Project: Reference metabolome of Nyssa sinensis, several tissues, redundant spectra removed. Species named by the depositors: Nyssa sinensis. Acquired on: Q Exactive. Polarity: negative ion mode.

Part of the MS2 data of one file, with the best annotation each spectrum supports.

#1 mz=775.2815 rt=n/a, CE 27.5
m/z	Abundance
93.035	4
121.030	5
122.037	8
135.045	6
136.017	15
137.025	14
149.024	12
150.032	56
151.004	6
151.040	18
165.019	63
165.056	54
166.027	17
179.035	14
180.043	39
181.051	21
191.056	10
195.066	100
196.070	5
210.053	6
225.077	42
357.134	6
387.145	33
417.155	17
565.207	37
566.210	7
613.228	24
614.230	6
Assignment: Ion C38H47O17-, likely [M-H]- of C38H48O17; structure open.
Peak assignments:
  121.030 = C7H5O2-
  135.045 = C8H7O2-
  136.017 = C7H4O3-•
  137.025 = C7H5O3-
  149.024 = C8H5O3-
  150.032 = C8H6O3-•
  151.040 = C8H7O3-
  165.019 = C8H5O4-
  165.056 = C9H9O3-
  166.027 = C8H6O4-•
  179.035 = C9H7O4-
  180.043 = C9H8O4-•
  181.051 = C9H9O4-
  191.056 = C7H11O6-
  195.066 = C10H11O4-
  225.077 = C11H13O5-
  357.134 = C20H21O6-
  387.145 = C21H23O7-
  417.155 = C22H25O8-
  565.207 = C31H33O10-
  613.228 = C32H37O12-

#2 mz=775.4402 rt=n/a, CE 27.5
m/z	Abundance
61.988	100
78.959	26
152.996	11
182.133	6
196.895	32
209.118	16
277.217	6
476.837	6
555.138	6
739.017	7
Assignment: Not annotated.

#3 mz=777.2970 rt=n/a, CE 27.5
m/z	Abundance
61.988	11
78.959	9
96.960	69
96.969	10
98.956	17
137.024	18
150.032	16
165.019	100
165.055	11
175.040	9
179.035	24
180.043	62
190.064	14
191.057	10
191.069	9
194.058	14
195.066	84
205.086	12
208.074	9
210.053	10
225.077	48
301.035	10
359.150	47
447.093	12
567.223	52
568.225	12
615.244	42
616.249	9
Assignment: The ion is C38H49O17-.
Peak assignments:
  137.024 = C7H5O3-
  150.032 = C8H6O3-•
  165.019 = C8H5O4-
  165.055 = C9H9O3-
  175.040 = C10H7O3-
  179.035 = C9H7O4-
  180.043 = C9H8O4-•
  190.064 = C11H10O3-•
  191.057 = C7H11O6-
  194.058 = C10H10O4-•
  195.066 = C10H11O4-
  205.086 = C12H13O3-
  210.053 = C10H10O5-•
  225.077 = C11H13O5-
  359.150 = C20H23O6-
  447.093 = C21H19O11-
  567.223 = C31H35O10-
  615.244 = C32H39O12-

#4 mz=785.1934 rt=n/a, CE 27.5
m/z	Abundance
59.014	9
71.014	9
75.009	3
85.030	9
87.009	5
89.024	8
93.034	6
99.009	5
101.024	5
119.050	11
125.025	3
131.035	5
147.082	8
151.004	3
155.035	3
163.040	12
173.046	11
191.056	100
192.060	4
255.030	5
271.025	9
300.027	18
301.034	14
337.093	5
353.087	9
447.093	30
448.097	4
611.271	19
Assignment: Ion C37H37O19-, likely [M-H]- of C37H38O19; structure open. Likely class: Flavonoids.
Peak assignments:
  59.014 = C2H3O2-
  71.014 = C3H3O2-
  85.030 = C4H5O2-
  87.009 = C3H3O3-
  89.024 = C3H5O3-
  93.034 = C6H5O-
  99.009 = C4H3O3-
  101.024 = C4H5O3-
  119.050 = C8H7O-
  131.035 = C5H7O4-
  147.082 = C10H11O-
  163.040 = C9H7O3-
  173.046 = C7H9O5-
  191.056 = C7H11O6-
  300.027 = C15H8O7-•
  337.093 = C16H17O8-
  353.087 = C16H17O9-
  447.093 = C21H19O11-

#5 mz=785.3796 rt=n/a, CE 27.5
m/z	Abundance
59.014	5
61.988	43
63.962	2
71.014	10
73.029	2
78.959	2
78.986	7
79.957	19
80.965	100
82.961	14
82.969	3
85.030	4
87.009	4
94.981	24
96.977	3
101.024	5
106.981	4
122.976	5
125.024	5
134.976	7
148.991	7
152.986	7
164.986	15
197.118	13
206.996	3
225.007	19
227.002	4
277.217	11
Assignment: Unknown.

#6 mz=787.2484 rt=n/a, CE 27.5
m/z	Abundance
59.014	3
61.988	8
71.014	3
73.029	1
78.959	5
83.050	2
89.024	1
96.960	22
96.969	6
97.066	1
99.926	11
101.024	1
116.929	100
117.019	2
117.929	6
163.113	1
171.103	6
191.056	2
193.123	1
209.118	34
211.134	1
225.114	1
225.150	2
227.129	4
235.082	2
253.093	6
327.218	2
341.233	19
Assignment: No confident match or formula.

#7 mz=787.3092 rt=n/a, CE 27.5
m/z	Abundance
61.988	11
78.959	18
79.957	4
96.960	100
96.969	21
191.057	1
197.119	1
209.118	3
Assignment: Not annotated.

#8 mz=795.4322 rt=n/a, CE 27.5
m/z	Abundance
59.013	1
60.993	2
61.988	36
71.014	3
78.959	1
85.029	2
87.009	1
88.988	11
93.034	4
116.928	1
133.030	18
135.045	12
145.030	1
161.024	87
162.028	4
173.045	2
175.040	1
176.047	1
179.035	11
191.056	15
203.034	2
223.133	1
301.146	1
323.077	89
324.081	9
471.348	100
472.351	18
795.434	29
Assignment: The ion is C45H63O12-. Likely class: Prenol lipids.
Peak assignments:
  88.988 = C2HO4-
  133.030 = C8H5O2-
  135.045 = C8H7O2-
  161.024 = C9H5O3-
  179.035 = C9H7O4-
  191.056 = C7H11O6-
  323.077 = C15H15O8-
  471.348 = C30H47O4-
  795.434 = precursor

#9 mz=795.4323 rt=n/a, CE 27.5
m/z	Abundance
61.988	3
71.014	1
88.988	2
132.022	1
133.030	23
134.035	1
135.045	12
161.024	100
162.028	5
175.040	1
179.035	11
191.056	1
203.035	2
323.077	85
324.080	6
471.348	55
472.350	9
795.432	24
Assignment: The ion is C45H63O12-. Likely class: Prenol lipids.
Peak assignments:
  133.030 = C8H5O2-
  135.045 = C8H7O2-
  161.024 = C9H5O3-
  179.035 = C9H7O4-
  323.077 = C15H15O8-
  471.348 = C30H47O4-
  795.432 = precursor

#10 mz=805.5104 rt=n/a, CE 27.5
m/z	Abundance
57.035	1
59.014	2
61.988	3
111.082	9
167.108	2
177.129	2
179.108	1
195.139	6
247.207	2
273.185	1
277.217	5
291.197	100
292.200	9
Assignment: Unassigned.

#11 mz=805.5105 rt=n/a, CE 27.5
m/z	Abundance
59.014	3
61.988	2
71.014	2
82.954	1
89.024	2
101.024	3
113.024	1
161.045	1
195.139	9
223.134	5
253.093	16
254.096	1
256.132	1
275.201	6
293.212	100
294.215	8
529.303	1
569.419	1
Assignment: No confident match or formula.

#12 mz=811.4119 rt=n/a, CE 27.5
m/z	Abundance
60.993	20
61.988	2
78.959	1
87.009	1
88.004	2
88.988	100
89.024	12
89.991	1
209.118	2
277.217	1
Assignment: No annotation.

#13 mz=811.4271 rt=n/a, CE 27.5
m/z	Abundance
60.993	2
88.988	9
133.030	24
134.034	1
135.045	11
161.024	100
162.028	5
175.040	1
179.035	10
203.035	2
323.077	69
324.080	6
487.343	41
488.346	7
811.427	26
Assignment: The ion is C45H63O13-. Likely class: Prenol lipids.
Peak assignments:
  88.988 = C2HO4-
  133.030 = C8H5O2-
  135.045 = C8H7O2-
  161.024 = C9H5O3-
  179.035 = C9H7O4-
  323.077 = C15H15O8-
  487.343 = C30H47O5-
  811.427 = precursor

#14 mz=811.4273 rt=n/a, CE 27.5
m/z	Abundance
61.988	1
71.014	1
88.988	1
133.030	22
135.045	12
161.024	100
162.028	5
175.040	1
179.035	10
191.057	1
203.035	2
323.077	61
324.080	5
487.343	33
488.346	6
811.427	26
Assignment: The ion is C45H63O13-. Likely class: Prenol lipids.
Peak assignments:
  133.030 = C8H5O2-
  135.045 = C8H7O2-
  161.024 = C9H5O3-
  179.035 = C9H7O4-
  323.077 = C15H15O8-
  487.343 = C30H47O5-
  811.427 = precursor

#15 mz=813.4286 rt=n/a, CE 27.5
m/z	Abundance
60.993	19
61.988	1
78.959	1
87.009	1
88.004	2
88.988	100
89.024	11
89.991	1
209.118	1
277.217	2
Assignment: Unassigned.

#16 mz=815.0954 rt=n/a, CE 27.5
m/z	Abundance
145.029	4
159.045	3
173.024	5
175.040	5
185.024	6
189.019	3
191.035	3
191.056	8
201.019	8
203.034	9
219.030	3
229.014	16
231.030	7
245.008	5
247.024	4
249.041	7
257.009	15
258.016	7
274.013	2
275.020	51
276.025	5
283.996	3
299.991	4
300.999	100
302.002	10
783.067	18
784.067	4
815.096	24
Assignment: Ion C35H27O23-, likely [M-H]- of C35H28O23; structure open. Likely class: Tannins.
Peak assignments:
  145.029 = C9H5O2-
  175.040 = C10H7O3-
  191.056 = C7H11O6-
  203.034 = C11H7O4-
  231.030 = C12H7O5-
  249.041 = C12H9O6-
  275.020 = C13H7O7-
  815.096 = precursor

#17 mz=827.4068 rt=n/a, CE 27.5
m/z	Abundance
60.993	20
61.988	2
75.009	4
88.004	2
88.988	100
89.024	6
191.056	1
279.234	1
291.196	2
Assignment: Unassigned.

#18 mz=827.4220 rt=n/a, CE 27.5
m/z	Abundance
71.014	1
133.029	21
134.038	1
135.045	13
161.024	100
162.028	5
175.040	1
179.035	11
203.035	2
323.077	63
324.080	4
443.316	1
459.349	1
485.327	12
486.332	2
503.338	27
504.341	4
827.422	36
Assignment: No annotation.

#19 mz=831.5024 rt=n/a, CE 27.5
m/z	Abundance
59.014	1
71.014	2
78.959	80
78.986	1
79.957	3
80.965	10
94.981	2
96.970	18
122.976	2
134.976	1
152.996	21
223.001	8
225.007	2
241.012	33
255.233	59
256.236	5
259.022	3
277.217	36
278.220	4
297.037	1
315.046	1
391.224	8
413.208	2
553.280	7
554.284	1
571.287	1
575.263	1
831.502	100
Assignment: Lipid: PI 16:0_18:3 (C43H77O13P, [M-H]-).
Peak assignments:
  78.959 = O3P-
  96.970 = H2O4P-
  152.996 = C3H6O5P-
  223.001 = C6H8O7P-
  241.012 = C6H10O8P-
  255.233 = C16H31O2-
  277.217 = C18H29O2-
  553.280 = C25H46O11P-
  831.502 = precursor

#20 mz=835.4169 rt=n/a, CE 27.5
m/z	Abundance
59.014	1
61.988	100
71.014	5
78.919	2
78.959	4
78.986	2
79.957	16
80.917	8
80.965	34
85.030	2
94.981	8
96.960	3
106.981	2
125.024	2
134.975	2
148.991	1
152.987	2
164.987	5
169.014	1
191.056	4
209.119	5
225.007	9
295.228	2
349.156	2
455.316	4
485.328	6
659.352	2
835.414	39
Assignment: Not annotated.

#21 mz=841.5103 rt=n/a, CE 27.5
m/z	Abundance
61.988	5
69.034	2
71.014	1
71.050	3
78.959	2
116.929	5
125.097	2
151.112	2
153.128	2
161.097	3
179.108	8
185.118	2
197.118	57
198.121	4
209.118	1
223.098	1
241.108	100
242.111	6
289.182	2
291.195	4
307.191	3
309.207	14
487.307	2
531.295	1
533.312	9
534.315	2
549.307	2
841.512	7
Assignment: No annotation.

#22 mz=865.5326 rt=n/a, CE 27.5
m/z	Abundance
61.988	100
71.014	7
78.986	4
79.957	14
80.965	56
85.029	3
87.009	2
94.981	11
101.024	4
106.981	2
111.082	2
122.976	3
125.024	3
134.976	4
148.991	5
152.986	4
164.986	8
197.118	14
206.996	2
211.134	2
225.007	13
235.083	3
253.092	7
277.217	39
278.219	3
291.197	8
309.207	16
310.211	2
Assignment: No annotation.
